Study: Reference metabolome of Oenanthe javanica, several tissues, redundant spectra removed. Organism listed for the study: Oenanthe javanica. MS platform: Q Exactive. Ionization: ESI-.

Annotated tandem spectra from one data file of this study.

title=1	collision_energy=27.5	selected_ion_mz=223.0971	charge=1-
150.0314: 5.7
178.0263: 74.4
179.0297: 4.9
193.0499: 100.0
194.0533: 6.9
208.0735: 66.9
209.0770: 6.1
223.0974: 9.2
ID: C12H15O4-; most likely C12H16O4 as [M-H]-. No structure assigned.
Possible structures for C12H16O4 [M-H]- (probability): 2,3,6-trimethoxy-5-[(E)-prop-1-enyl]phenol, CC=Cc1cc(OC)c(OC)c(O)c1OC 0.10; 2,3,6-trimethoxy-4-(prop-2-en-1-yl)phenol, C=CCc1cc(OC)c(O)c(OC)c1OC 0.04; other 0.86
Annotated peaks: 193.0499 C10H9O4-; 208.0735 C11H12O4-•; 223.0974 precursor

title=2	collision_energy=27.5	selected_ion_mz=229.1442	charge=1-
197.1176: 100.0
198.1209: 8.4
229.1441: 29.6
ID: Ion formula C12H21O4-; adduct and structure open.
Annotated peaks: 197.1176 C11H17O3-; 229.1441 precursor

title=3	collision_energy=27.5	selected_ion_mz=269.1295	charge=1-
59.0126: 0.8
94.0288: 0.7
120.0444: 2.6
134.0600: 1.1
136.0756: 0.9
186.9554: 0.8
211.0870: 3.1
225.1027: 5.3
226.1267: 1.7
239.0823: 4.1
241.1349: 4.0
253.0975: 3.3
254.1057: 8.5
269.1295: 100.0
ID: C16H17N2O2-; most likely C16H18N2O2 as [M-H]-. No structure assigned.
Annotated peaks: 211.0870 C13H11N2O-; 225.1027 C14H13N2O-; 239.0823 C14H11N2O2-; 241.1349 C15H17N2O-; 254.1057 C15H14N2O2-•; 269.1295 precursor

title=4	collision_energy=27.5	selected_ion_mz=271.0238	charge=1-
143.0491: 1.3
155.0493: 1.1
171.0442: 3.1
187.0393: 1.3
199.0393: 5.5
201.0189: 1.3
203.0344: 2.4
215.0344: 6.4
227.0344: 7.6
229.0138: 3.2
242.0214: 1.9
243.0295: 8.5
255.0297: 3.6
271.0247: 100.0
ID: C14H7O6-; most likely C14H8O6 as [M-H]-. No structure assigned.
Possible structures for C14H8O6 [M-H]- (probability): 1,3,6,7-tetrahydroxyanthracene-9,10-dione, O=C1c2cc(O)c(O)cc2C(=O)c2c(O)cc(O)cc21 0.13; other 0.87
Annotated peaks: 215.0344 C12H7O4-; 227.0344 C13H7O4-; 243.0295 C13H7O5-; 271.0247 precursor

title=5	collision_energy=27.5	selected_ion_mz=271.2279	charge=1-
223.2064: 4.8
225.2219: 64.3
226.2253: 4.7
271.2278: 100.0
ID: Ion formula C16H31O3-; adduct and structure open. Class: Fatty Acyls.
Annotated peaks: 223.2064 C15H27O-; 225.2219 C15H29O-; 271.2278 precursor
